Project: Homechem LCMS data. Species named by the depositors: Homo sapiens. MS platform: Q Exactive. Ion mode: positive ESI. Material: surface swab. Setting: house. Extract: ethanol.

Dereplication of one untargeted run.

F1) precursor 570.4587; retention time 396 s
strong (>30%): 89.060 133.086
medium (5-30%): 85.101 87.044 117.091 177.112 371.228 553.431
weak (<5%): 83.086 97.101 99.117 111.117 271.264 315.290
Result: Ion formula C29H64NO9+; adduct and structure open. Class: Organooxygen compounds. (p = 1.00).
Peak formulas, by exact mass: 85.101: C6H13+ | 87.044: C4H7O2+ | 89.060: C4H9O2+ | 117.091: C6H13O2+ | 177.112: C8H17O4+ | 371.228: C16H35O9+ | 553.431: C29H61O9+ (NH3 lost)

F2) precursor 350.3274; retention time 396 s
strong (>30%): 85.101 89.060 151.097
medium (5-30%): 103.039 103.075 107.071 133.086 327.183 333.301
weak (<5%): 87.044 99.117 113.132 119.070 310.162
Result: Ion C19H44NO4+, likely [M+NH4]+ of C19H40O4; structure open. Class: Organooxygen compounds. (p = 0.94).
Structure candidates for C19H40O4 [M+NH4]+, most likely first: 2-[2-(2-tridecoxyethoxy)ethoxy]ethanol, CCCCCCCCCCCCCOCCOCCOCCO 0.46 | 2-[2-[2-(11-methyldodecoxy)ethoxy]ethoxy]ethanol, CC(C)CCCCCCCCCCOCCOCCOCCO 0.05 | CCCCCCCCCCCCOCCCOCCOCCO (in silico) 0.03 | not listed 0.46
Peak formulas, by exact mass: 85.101: C6H13+ | 103.039: C4H7O3+ | 103.075: C5H11O2+ | 107.071: C4H11O3+ | 151.097: C6H15O4+ | 333.301: C19H41O4+ (NH3 lost)

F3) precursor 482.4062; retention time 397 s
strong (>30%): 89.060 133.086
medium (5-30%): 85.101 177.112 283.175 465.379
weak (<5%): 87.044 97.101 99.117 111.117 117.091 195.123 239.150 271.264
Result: Ion C25H56NO7+, likely [M+NH4]+ of C25H52O7; structure open. Class: Organooxygen compounds. (p = 0.99).
Structure candidates for C25H52O7 [M+NH4]+, most likely first: CCCCCCCCCCCCCOCCOCCOCCOCCOCCOCCO 0.30 | CC(C)CCCCCCCCCCOCCOCCOCCOCCOCCOCCO 0.09 | not listed 0.61
Peak formulas, by exact mass: 85.101: C6H13+ | 283.175: C12H27O7+ | 465.379: C25H53O7+ (NH3 lost)

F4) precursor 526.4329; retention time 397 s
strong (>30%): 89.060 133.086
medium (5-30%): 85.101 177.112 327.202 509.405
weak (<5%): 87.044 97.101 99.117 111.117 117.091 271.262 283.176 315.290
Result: Ion C27H60NO8+, likely [M+NH4]+ of C27H56O8; structure open. Class: Organooxygen compounds. (p = 0.96).
Structure candidates for C27H56O8 [M+NH4]+, most likely first: CCCCCCCCCCCCCOCCOCCOCCOCCOCCOCCOCCO 0.19 | CCCCCCCCCCCC(C)OCCOCCOCCOCCOCCOCCOCCO (in silico) 0.10 | not listed 0.71
Peak formulas, by exact mass: 85.101: C6H13+ | 117.091: C6H13O2+ | 327.202: C14H31O8+ | 509.405: C27H57O8+ (NH3 lost)

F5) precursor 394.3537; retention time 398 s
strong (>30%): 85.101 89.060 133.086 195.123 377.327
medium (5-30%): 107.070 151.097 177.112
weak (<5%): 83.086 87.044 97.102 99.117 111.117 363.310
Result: Ion C21H48NO5+, likely [M+NH4]+ of C21H44O5; structure open. Class: Organooxygen compounds. (p = 0.99).
Structure candidates for C21H44O5 [M+NH4]+, most likely first: 2-[2-[2-(2-tridecoxyethoxy)ethoxy]ethoxy]ethanol, CCCCCCCCCCCCCOCCOCCOCCOCCO 0.39 | 2-[2-[2-[2-(11-methyldodecoxy)ethoxy]ethoxy]ethoxy]ethanol, CC(C)CCCCCCCCCCOCCOCCOCCOCCO 0.11 | CCCCCCCCCC(C)CCOCCOCCOCCOCCO (in silico) 0.03 | not listed 0.47
Peak formulas, by exact mass: 85.101: C6H13+ | 87.044: C4H7O2+ | 107.070: C4H11O3+ | 151.097: C6H15O4+ | 195.123: C8H19O5+ | 377.327: C21H45O5+ (NH3 lost)

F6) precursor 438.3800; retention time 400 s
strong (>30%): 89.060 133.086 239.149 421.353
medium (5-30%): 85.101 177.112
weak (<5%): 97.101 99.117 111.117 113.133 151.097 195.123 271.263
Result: Ion C23H52NO6+, likely [M+NH4]+ of C23H48O6; structure open. Class: Organooxygen compounds. (p = 0.99).
Structure candidates for C23H48O6 [M+NH4]+, most likely first: 2-[2-[2-[2-(2-tridecoxyethoxy)ethoxy]ethoxy]ethoxy]ethanol, CCCCCCCCCCCCCOCCOCCOCCOCCOCCO 0.30 | not listed 0.70
Peak formulas, by exact mass: 85.101: C6H13+ | 151.097: C6H15O4+ | 239.149: C10H23O6+ | 421.353: C23H49O6+ (NH3 lost)

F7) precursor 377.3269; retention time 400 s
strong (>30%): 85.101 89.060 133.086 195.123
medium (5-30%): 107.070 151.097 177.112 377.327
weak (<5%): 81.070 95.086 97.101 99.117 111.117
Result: Ion C21H45O5+, likely [M+H]+ of C21H44O5; structure open. Class: Organooxygen compounds. (p = 0.99).
Structure candidates for C21H44O5 [M+H]+, most likely first: 2-[2-[2-(2-tridecoxyethoxy)ethoxy]ethoxy]ethanol, CCCCCCCCCCCCCOCCOCCOCCOCCO 0.43 | 2-[2-[2-[2-(11-methyldodecoxy)ethoxy]ethoxy]ethoxy]ethanol, CC(C)CCCCCCCCCCOCCOCCOCCOCCO 0.05 | not listed 0.52
Peak formulas, by exact mass: 85.101: C6H13+ | 107.070: C4H11O3+ | 151.097: C6H15O4+ | 195.123: C8H19O5+ | 377.327: C21H45O5+ (precursor)

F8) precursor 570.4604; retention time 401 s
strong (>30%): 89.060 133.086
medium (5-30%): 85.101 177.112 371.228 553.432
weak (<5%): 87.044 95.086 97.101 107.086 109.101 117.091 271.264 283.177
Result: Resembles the [M+NH4]+ spectrum of Polidocanol (CCCCCCCCCCCCOCCOCCOCCOCCOCCOCCOCCOCCOCCO, m/z 600.4681); the precursor differs by -CH2O. Likely C29H60O9, observed as [M+NH4]+. Treat the relationship as a lead only.
Peak formulas, by exact mass: 85.101: C6H13+ | 87.044: C4H7O2+ | 89.060: C4H9O2+ | 97.101: C7H13+ | 117.091: C6H13O2+ | 177.112: C8H17O4+ | 271.264: C17H35O2+ | 371.228: C16H35O9+ | 553.432: C29H61O9+ (NH3 lost)

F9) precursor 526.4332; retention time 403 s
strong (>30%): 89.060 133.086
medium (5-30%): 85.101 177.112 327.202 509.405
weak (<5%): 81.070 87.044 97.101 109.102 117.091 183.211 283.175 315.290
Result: Ion C27H60NO8+, likely [M+NH4]+ of C27H56O8; structure open. Class: Organooxygen compounds. (p = 0.95).
Structure candidates for C27H56O8 [M+NH4]+, most likely first: CCCCCCCCCCCCCOCCOCCOCCOCCOCCOCCOCCO 0.19 | CCCCCCCCCCCC(C)OCCOCCOCCOCCOCCOCCOCCO (in silico) 0.10 | not listed 0.71
Peak formulas, by exact mass: 85.101: C6H13+ | 117.091: C6H13O2+ | 327.202: C14H31O8+ | 509.405: C27H57O8+ (NH3 lost)

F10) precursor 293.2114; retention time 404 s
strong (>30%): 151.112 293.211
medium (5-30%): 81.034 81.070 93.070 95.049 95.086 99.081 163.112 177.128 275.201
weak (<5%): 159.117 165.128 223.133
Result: Ion formula C18H29O3+; adduct and structure open. (p = 1.00).
Peak formulas, by exact mass: 81.034: C5H5O+ | 81.070: C6H9+ | 93.070: C7H9+ | 95.049: C6H7O+ | 95.086: C7H11+ | 99.081: C6H11O+ | 151.112: C10H15O+ | 159.117: C12H15+ | 163.112: C11H15O+ | 165.128: C11H17O+ | 177.128: C12H17O+ | 223.133: C13H19O3+ (C5H10 lost) | 275.201: C18H27O2+ (H2O lost) | 293.211: C18H29O3+ (precursor)

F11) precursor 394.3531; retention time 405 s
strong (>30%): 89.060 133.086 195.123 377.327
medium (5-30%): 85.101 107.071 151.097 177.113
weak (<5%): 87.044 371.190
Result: Ion C21H48NO5+, likely [M+NH4]+ of C21H44O5; structure open. Class: Organooxygen compounds. (p = 0.94).
Structure candidates for C21H44O5 [M+NH4]+, most likely first: 2-[2-[2-(2-tridecoxyethoxy)ethoxy]ethoxy]ethanol, CCCCCCCCCCCCCOCCOCCOCCOCCO 0.13 | 2-[2-[2-(2-tridecan-7-yloxyethoxy)ethoxy]ethoxy]ethanol, CCCCCCC(CCCCCC)OCCOCCOCCOCCO 0.06 | CCCCCCCCCCCC(C)OCCOCCOCCOCCO (in silico) 0.04 | not listed 0.77
Peak formulas, by exact mass: 85.101: C6H13+ | 107.071: C4H11O3+ | 151.097: C6H15O4+ | 195.123: C8H19O5+ | 377.327: C21H45O5+ (NH3 lost)

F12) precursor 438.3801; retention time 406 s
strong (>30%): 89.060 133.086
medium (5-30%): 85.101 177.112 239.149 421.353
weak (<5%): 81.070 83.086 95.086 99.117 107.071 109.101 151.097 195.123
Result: Ion C23H52NO6+, likely [M+NH4]+ of C23H48O6; structure open. Class: Organooxygen compounds. (p = 0.98).
Structure candidates for C23H48O6 [M+NH4]+, most likely first: 2-[2-[2-[2-(2-tridecoxyethoxy)ethoxy]ethoxy]ethoxy]ethanol, CCCCCCCCCCCCCOCCOCCOCCOCCOCCO 0.30 | not listed 0.70
Peak formulas, by exact mass: 85.101: C6H13+ | 151.097: C6H15O4+ | 195.123: C8H19O5+ | 239.149: C10H23O6+ | 421.353: C23H49O6+ (NH3 lost)

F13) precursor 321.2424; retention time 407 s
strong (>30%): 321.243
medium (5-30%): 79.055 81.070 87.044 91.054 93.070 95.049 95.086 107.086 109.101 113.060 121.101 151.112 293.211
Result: Ion formula C20H33O3+; adduct and structure open. (p = 1.00).
Peak formulas, by exact mass: 79.055: C6H7+ | 81.070: C6H9+ | 87.044: C4H7O2+ | 91.054: C7H7+ | 93.070: C7H9+ | 95.049: C6H7O+ | 95.086: C7H11+ | 107.086: C8H11+ | 109.101: C8H13+ | 113.060: C6H9O2+ | 151.112: C10H15O+ | 293.211: C18H29O3+ (C2H4 lost) | 321.243: C20H33O3+ (precursor)

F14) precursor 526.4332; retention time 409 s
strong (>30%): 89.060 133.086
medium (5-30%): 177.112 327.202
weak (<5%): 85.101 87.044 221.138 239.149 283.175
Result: Ion C27H60NO8+, likely [M+NH4]+ of C27H56O8; structure open. Class: Organooxygen compounds. (p = 0.99).
Structure candidates for C27H56O8 [M+NH4]+, most likely first: CCCCCCCCCCCCCOCCOCCOCCOCCOCCOCCOCCO 0.19 | CCCCCCCCCCCC(C)OCCOCCOCCOCCOCCOCCOCCO (in silico) 0.10 | not listed 0.71
Peak formulas, by exact mass: 327.202: C14H31O8+

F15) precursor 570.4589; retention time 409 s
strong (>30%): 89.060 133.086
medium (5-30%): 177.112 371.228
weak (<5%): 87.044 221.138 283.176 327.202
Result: Ion C29H64NO9+, likely [M+NH4]+ of C29H60O9; structure open. Class: Organooxygen compounds. (p = 0.96).
Structure candidates for C29H60O9 [M+NH4]+, most likely first: CCCCCCCCCCCC(C)OCCOCCOCCOCCOCCOCCOCCOCCO 0.26 | CCCCCCCCCCCCCOCCOCCOCCOCCOCCOCCOCCOCCO 0.14 | CCCCCCCCCCC(CC)OCCOCCOCCOCCOCCOCCOCCOCCO (in silico) 0.04 | CCCCCCC(CCCCCC)OCCOCCOCCOCCOCCOCCOCCOCCO (in silico) 0.03 | not listed 0.53
Peak formulas, by exact mass: 87.044: C4H7O2+ | 89.060: C4H9O2+ | 177.112: C8H17O4+ | 371.228: C16H35O9+

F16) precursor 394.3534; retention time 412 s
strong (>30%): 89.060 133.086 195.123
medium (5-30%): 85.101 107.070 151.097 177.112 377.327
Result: Ion C21H48NO5+, likely [M+NH4]+ of C21H44O5; structure open. Class: Organooxygen compounds. (p = 0.98).
Structure candidates for C21H44O5 [M+NH4]+, most likely first: 2-[2-[2-(2-tridecoxyethoxy)ethoxy]ethoxy]ethanol, CCCCCCCCCCCCCOCCOCCOCCOCCO 0.13 | 2-[2-[2-(2-tridecan-7-yloxyethoxy)ethoxy]ethoxy]ethanol, CCCCCCC(CCCCCC)OCCOCCOCCOCCO 0.06 | CCCCCCCCCCCC(C)OCCOCCOCCOCCO (in silico) 0.04 | not listed 0.77
Peak formulas, by exact mass: 85.101: C6H13+ | 107.070: C4H11O3+ | 151.097: C6H15O4+ | 195.123: C8H19O5+ | 377.327: C21H45O5+ (NH3 lost)

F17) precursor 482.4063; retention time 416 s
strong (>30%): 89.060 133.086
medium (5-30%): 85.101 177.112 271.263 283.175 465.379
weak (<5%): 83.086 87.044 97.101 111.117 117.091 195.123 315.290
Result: Ion C25H56NO7+, likely [M+NH4]+ of C25H52O7; structure open. Class: Organooxygen compounds. (p = 0.99).
Structure candidates for C25H52O7 [M+NH4]+, most likely first: CCCCCCCCCCCCCOCCOCCOCCOCCOCCOCCO 0.30 | CC(C)CCCCCCCCCCOCCOCCOCCOCCOCCOCCO 0.09 | not listed 0.61
Peak formulas, by exact mass: 85.101: C6H13+ | 283.175: C12H27O7+ | 465.379: C25H53O7+ (NH3 lost)

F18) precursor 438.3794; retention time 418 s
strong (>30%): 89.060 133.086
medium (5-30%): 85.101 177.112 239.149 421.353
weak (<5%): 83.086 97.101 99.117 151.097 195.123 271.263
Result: Ion C23H52NO6+, likely [M+NH4]+ of C23H48O6; structure open. Class: Organooxygen compounds. (p = 0.99).
Structure candidates for C23H48O6 [M+NH4]+, most likely first: 2-[2-[2-[2-(2-tridecoxyethoxy)ethoxy]ethoxy]ethoxy]ethanol, CCCCCCCCCCCCCOCCOCCOCCOCCOCCO 0.30 | not listed 0.70
Peak formulas, by exact mass: 85.101: C6H13+ | 239.149: C10H23O6+ | 421.353: C23H49O6+ (NH3 lost)

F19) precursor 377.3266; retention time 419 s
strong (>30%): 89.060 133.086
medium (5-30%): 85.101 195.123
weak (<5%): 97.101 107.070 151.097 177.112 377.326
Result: Ion formula C21H45O5+; adduct and structure open. Class: Organooxygen compounds. (p = 1.00).
Peak formulas, by exact mass: 85.101: C6H13+ | 107.070: C4H11O3+ | 151.097: C6H15O4+ | 195.123: C8H19O5+ | 377.326: C21H45O5+ (precursor)

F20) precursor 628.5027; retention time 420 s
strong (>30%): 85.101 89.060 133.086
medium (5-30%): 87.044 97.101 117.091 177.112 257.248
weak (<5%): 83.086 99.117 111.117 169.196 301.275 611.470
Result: Ion formula C32H70NO10+; adduct and structure open. Class: Organooxygen compounds. (p = 0.92).
Peak formulas, by exact mass: 83.086: C6H11+ | 85.101: C6H13+ | 87.044: C4H7O2+ | 89.060: C4H9O2+ | 97.101: C7H13+ | 117.091: C6H13O2+ | 177.112: C8H17O4+ | 257.248: C16H33O2+ | 301.275: C18H37O3+

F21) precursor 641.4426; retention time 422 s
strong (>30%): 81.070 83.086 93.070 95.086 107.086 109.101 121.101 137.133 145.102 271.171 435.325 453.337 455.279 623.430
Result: Ion formula C39H61O7+; adduct and structure open. (p = 0.94).
Peak formulas, by exact mass: 81.070: C6H9+ | 83.086: C6H11+ | 93.070: C7H9+ | 95.086: C7H11+ | 107.086: C8H11+ | 109.101: C8H13+ | 137.133: C10H17+ | 145.102: C11H13+ | 271.171: C18H23O2+ | 435.325: C30H43O2+ | 453.337: C30H45O3+ | 455.279: C28H39O5+ | 623.430: C39H59O6+ (H2O lost)

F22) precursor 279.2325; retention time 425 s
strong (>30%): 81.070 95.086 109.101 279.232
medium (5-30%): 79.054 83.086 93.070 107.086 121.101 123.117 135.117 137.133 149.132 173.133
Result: Ion formula C18H31O2+; adduct and structure open. Class: Fatty Acyls. (p = 1.00).
Peak formulas, by exact mass: 79.054: C6H7+ | 81.070: C6H9+ | 83.086: C6H11+ | 93.070: C7H9+ | 95.086: C7H11+ | 107.086: C8H11+ | 109.101: C8H13+ | 123.117: C9H15+ | 135.117: C10H15+ | 137.133: C10H17+ | 149.132: C11H17+ | 279.232: C18H31O2+ (precursor)

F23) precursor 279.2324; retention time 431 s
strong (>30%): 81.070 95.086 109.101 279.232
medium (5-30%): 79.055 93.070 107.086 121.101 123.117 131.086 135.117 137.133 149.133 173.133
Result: Lipid FA 18:3 (C18H30O2, [M+H]+), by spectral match. Compound class: fatty acid.
Peak formulas, by exact mass: 79.055: C6H7+ | 81.070: C6H9+ | 93.070: C7H9+ | 95.086: C7H11+ | 107.086: C8H11+ | 109.101: C8H13+ | 123.117: C9H15+ | 131.086: C10H11+ | 135.117: C10H15+ | 137.133: C10H17+ | 149.133: C11H17+ | 279.232: C18H31O2+ (precursor)

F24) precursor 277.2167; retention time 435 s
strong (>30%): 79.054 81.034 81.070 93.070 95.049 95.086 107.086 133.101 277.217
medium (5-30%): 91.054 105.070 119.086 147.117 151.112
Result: Ion formula C18H29O2+; adduct and structure open. (p = 1.00).
Peak formulas, by exact mass: 79.054: C6H7+ | 81.034: C5H5O+ | 81.070: C6H9+ | 91.054: C7H7+ | 93.070: C7H9+ | 95.049: C6H7O+ | 95.086: C7H11+ | 105.070: C8H9+ | 107.086: C8H11+ | 119.086: C9H11+ | 147.117: C11H15+ | 151.112: C10H15O+ | 277.217: C18H29O2+ (precursor)

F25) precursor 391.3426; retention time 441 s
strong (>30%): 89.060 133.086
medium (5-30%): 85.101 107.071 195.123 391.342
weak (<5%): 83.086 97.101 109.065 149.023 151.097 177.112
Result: Ion formula C22H47O5+; adduct and structure open. Class: Organooxygen compounds. (p = 1.00).
Peak formulas, by exact mass: 85.101: C6H13+ | 107.071: C4H11O3+ | 151.097: C6H15O4+ | 195.123: C8H19O5+ | 391.342: C22H47O5+ (precursor)

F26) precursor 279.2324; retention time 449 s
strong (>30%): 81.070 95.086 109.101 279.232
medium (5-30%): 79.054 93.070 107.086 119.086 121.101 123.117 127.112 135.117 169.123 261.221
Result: Ion formula C18H31O2+; adduct and structure open. Class: Fatty Acyls. (p = 1.00).
Peak formulas, by exact mass: 79.054: C6H7+ | 81.070: C6H9+ | 93.070: C7H9+ | 95.086: C7H11+ | 107.086: C8H11+ | 109.101: C8H13+ | 119.086: C9H11+ | 123.117: C9H15+ | 127.112: C8H15O+ | 135.117: C10H15+ | 169.123: C10H17O2+ | 261.221: C18H29O+ (H2O lost) | 279.232: C18H31O2+ (precursor)

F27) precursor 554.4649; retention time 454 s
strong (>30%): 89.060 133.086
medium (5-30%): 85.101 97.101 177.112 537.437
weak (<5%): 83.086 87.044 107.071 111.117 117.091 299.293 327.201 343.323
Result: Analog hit: Polidocanol | CCCCCCCCCCCCOCCOCCOCCOCCOCCOCCOCCOCCOCCO | [M+NH4]+ | delta -46.0055 | -CH2O2. Likely C29H60O8, observed as [M+NH4]+. The formula is firmer than the structure.
Peak formulas, by exact mass: 83.086: C6H11+ | 85.101: C6H13+ | 87.044: C4H7O2+ | 97.101: C7H13+ | 107.071: C4H11O3+ | 111.117: C8H15+ | 117.091: C6H13O2+ | 327.201: C14H31O8+ | 537.437: C29H61O8+ (NH3 lost)

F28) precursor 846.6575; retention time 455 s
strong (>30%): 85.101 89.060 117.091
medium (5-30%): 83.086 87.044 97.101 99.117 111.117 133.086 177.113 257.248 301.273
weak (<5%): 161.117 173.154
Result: Ion C43H92NO14+, likely [M+NH4]+ of C43H88O14; structure open. Class: Organooxygen compounds. (p = 0.91).
Peak formulas, by exact mass: 83.086: C6H11+ | 85.101: C6H13+ | 87.044: C4H7O2+ | 89.060: C4H9O2+ | 97.101: C7H13+ | 99.117: C7H15+ | 111.117: C8H15+ | 117.091: C6H13O2+ | 161.117: C8H17O3+ | 173.154: C10H21O2+ | 177.113: C8H17O4+ | 257.248: C16H33O2+ | 301.273: C18H37O3+

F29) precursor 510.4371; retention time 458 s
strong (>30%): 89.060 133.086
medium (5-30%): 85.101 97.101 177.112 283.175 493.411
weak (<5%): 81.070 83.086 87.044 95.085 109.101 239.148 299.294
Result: Ion C27H60NO7+, likely [M+NH4]+ of C27H56O7; structure open. Class: Organooxygen compounds. (p = 0.98).
Structure candidates for C27H56O7 [M+NH4]+, most likely first: CCCCCCCCCCCCCCCOCCOCCOCCOCCOCCOCCO 0.50 | not listed 0.50
Peak formulas, by exact mass: 85.101: C6H13+ | 97.101: C7H13+ | 283.175: C12H27O7+ | 493.411: C27H57O7+ (NH3 lost)

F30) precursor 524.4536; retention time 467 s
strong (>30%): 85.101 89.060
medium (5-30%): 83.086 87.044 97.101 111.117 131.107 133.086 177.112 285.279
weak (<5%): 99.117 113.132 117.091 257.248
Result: Ion C28H62NO7+, likely [M+NH4]+ of C28H58O7; structure open. Class: Organooxygen compounds. (p = 0.98).
Peak formulas, by exact mass: 83.086: C6H11+ | 85.101: C6H13+ | 87.044: C4H7O2+ | 97.101: C7H13+ | 111.117: C8H15+ | 117.091: C6H13O2+ | 131.107: C7H15O2+ | 285.279: C18H37O2+

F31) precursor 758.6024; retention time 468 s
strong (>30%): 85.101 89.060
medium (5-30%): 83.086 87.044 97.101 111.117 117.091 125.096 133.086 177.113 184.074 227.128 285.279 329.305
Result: Ion C39H84NO12+, likely [M+NH4]+ of C39H80O12; structure open. Class: Organooxygen compounds. (p = 0.92).
Structure candidates for C39H80O12 [M+NH4]+, most likely first: CCCCCCCCCCCCOCC(C)OCC(C)OCC(C)OCC(C)OCC(C)OCCOCCOCCOCCOCCOCCO 0.08 | CCCCCCCCCCCCCCCCCOCCOCCOCCOCCOCCOCCOCCOCCOCCOCCOCCO 0.04 | not listed 0.88
Peak formulas, by exact mass: 83.086: C6H11+ | 85.101: C6H13+ | 87.044: C4H7O2+ | 89.060: C4H9O2+ | 97.101: C7H13+ | 111.117: C8H15+ | 117.091: C6H13O2+ | 177.113: C8H17O4+ | 184.074: C9H12O4+• | 227.128: C12H19O4+ | 285.279: C18H37O2+ | 329.305: C20H41O3+

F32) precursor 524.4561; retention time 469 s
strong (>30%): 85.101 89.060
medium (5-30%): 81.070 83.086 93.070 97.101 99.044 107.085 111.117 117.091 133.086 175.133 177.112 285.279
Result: Ion C28H62NO7+, likely [M+NH4]+ of C28H58O7; structure open. Class: Organooxygen compounds. (p = 0.92).
Peak formulas, by exact mass: 81.070: C6H9+ | 83.086: C6H11+ | 85.101: C6H13+ | 93.070: C7H9+ | 97.101: C7H13+ | 99.044: C5H7O2+ | 107.085: C8H11+ | 111.117: C8H15+ | 117.091: C6H13O2+ | 175.133: C9H19O3+ | 285.279: C18H37O2+

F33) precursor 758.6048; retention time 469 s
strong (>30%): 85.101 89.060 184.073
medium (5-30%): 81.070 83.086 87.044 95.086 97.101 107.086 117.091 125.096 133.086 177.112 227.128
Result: The ion is best explained as C43H85NO7P+.
Peak formulas, by exact mass: 81.070: C6H9+ | 83.086: C6H11+ | 85.101: C6H13+ | 87.044: C4H7O2+ | 95.086: C7H11+ | 97.101: C7H13+ | 107.086: C8H11+ | 117.091: C6H13O2+ | 184.073: C5H15NO4P+ | 227.128: C12H19O4+
